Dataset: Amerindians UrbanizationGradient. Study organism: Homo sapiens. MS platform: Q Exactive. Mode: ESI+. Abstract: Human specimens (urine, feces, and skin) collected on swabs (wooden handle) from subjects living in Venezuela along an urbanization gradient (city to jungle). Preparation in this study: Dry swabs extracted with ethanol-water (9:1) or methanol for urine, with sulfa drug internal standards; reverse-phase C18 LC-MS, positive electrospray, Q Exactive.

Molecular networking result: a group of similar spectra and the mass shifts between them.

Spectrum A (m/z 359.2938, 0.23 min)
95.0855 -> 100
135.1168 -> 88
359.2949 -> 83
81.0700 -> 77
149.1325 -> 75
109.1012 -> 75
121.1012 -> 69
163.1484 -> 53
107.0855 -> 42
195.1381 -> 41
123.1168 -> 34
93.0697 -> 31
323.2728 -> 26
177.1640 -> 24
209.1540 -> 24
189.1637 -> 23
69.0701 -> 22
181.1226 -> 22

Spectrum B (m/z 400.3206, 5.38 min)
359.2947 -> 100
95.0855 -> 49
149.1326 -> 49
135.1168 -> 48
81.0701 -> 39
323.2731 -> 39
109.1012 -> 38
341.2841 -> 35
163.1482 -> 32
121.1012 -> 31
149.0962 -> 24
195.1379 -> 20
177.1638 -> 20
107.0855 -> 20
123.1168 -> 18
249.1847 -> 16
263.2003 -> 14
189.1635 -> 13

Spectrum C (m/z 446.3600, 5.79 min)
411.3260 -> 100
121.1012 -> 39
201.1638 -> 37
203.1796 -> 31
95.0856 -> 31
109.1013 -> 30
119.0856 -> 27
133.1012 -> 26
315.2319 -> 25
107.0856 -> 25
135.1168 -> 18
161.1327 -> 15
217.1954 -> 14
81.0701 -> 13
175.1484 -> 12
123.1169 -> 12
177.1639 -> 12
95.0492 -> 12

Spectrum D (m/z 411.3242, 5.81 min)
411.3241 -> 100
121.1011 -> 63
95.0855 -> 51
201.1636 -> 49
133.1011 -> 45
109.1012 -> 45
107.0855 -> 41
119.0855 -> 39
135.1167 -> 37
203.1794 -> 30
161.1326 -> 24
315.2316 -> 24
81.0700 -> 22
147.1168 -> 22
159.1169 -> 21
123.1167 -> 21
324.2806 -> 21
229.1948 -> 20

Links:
B = A +C2H3N (41.0267)
D = A +C4H4 (52.0303)
C = D +H5NO (35.0358)

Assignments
A: Putatively Lithocholic acid (C24H40O3, [M+H-H2O]+): CC(CCC(=O)O)C1CCC2C3CCC4CC(O)CCC4(C)C3CCC12C
B: Fragments: 359.2947 C24H39O2+, 149.1326 C11H17+, 95.0855 C7H11+. Ion formula C26H42NO2+; adduct and structure open.
D: Ion formula C28H43O2+; adduct and structure open.
C: Level 4: C28H48NO3+.
